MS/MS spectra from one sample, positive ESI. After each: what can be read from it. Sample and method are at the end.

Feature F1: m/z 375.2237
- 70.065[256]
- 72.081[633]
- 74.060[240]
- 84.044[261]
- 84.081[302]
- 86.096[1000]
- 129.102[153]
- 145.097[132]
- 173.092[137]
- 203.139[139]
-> C16H31N4O6+; most likely C16H30N4O6 as [M+H]+. No structure assigned. RT = 1.9 min.
Peaks:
  70.065 C4H8N+
  72.081 C4H10N+
  74.060 C3H8NO+
  84.044 C4H6NO+
  84.081 C5H10N+
  86.096 C5H12N+
  129.102 C6H13N2O+
  145.097 C6H13N2O2+
  173.092 C7H13N2O3+
  203.139 C9H19N2O3+ (C7H12N2O3 lost)

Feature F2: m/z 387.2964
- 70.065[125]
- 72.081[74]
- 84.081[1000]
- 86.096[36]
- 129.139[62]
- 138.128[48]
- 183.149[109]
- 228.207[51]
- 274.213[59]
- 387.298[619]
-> C19H39N4O4+; most likely C19H38N4O4 as [M+H]+. No structure assigned. Likely class: Carboxylic acids and derivatives. RT = 1.6 min.
Peaks:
  70.065 C4H8N+
  72.081 C4H10N+
  84.081 C5H10N+
  129.139 C7H17N2+
  138.128 C9H16N+
  183.149 C10H19N2O+
  228.207 C12H26N3O+ (C7H13NO3 lost)
  274.213 C13H28N3O3+ (C6H11NO lost)
  387.298 C19H39N4O4+ (precursor)

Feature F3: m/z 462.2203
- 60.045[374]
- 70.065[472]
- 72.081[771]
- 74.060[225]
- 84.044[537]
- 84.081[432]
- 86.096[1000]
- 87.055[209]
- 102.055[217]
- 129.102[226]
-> C18H32N5O9+; most likely C18H31N5O9 as [M+H]+. No structure assigned. Likely class: Polypeptides. RT = 1.8 min.
Peaks:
  60.045 C2H6NO+
  70.065 C4H8N+
  72.081 C4H10N+
  74.060 C3H8NO+
  84.044 C4H6NO+
  84.081 C5H10N+
  86.096 C5H12N+
  87.055 C3H7N2O+
  102.055 C4H8NO2+
  129.102 C6H13N2O+

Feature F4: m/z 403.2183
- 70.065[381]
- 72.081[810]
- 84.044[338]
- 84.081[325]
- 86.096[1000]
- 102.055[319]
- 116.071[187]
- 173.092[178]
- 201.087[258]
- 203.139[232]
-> C17H31N4O7+; most likely C17H30N4O7 as [M+H]+. No structure assigned. Likely class: Polypeptides. RT = 1.9 min.
Peaks:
  70.065 C4H8N+
  72.081 C4H10N+
  84.044 C4H6NO+
  84.081 C5H10N+
  86.096 C5H12N+
  102.055 C4H8NO2+
  116.071 C5H10NO2+
  173.092 C7H13N2O3+
  201.087 C8H13N2O4+
  203.139 C9H19N2O3+

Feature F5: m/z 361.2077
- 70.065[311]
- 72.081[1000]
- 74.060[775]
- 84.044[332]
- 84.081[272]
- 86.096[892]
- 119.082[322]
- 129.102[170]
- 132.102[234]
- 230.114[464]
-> C15H29N4O6+; most likely C15H28N4O6 as [M+H]+. No structure assigned. RT = 1.8 min.
Peaks:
  70.065 C4H8N+
  72.081 C4H10N+
  74.060 C3H8NO+
  84.044 C4H6NO+
  84.081 C5H10N+
  86.096 C5H12N+
  119.082 C4H11N2O2+
  129.102 C6H13N2O+
  132.102 C6H14NO2+
  230.114 C9H16N3O4+ (C6H13NO2 lost)

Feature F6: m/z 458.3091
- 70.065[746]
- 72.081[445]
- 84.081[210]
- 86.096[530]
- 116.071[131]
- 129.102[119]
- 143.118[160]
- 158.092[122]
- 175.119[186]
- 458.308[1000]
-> C20H40N7O5+; most likely C20H39N7O5 as [M+H]+. No structure assigned. Likely class: Polypeptides. RT = 1.7 min.
Peaks:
  70.065 C4H8N+
  72.081 C4H10N+
  84.081 C5H10N+
  86.096 C5H12N+
  116.071 C5H10NO2+
  129.102 C6H13N2O+
  143.118 C7H15N2O+
  158.092 C6H12N3O2+
  175.119 C6H15N4O2+
  458.308 C20H40N7O5+ (precursor)

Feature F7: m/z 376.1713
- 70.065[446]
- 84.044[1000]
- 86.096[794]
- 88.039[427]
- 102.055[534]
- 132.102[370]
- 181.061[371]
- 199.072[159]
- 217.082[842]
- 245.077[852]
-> C15H26N3O8+; most likely C15H25N3O8 as [M+H]+. No structure assigned. Likely class: Polypeptides. RT = 1.8 min.
Chance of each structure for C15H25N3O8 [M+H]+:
  10% Asp-Glu-Leu, CC(C)CC(NC(=O)C(CCC(=O)O)NC(=O)C(N)CC(=O)O)C(=O)O
  7% Asp-Glu-Ile, CCC(C)C(NC(=O)C(CCC(=O)O)NC(=O)C(N)CC(=O)O)C(=O)O
  4% Glu-Asp-Ile, CCC(C)C(NC(=O)C(CC(=O)O)NC(=O)C(N)CCC(=O)O)C(=O)O
  79% not listed
Peaks:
  70.065 C4H8N+
  84.044 C4H6NO+
  86.096 C5H12N+
  88.039 C3H6NO2+
  102.055 C4H8NO2+
  132.102 C6H14NO2+
  181.061 C8H9N2O3+ (C7H17NO5 lost)
  199.072 C8H11N2O4+ (C7H15NO4 lost)
  217.082 C8H13N2O5+ (C7H13NO3 lost)
  245.077 C9H13N2O6+ (C6H13NO2 lost)

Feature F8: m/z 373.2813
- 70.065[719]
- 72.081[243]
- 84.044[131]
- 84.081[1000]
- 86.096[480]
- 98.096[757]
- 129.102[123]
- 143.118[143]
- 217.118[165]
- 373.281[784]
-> C18H37N4O4+; most likely C18H36N4O4 as [M+H]+. No structure assigned. RT = 1.6 min.
Peaks:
  70.065 C4H8N+
  72.081 C4H10N+
  84.044 C4H6NO+
  84.081 C5H10N+
  86.096 C5H12N+
  98.096 C6H12N+
  129.102 C6H13N2O+
  143.118 C7H15N2O+
  217.118 C9H17N2O4+ (C9H20N2 lost)
  373.281 C18H37N4O4+ (precursor)

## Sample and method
Organism: Mus musculus
Instrument: Q Exactive
Preparation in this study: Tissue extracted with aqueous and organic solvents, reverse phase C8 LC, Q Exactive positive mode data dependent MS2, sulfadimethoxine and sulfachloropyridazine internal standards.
This injection: health: healthy; method: C8 reverse phase, positive mode, Q Exactive ddMS2; setting: duodenum; distance from anus: 50 cm; material: small intestine tissue; treatment: uninfected control; time: 89 days post infection
Title: Mice GIMap Small-Intestine Positive
Accession: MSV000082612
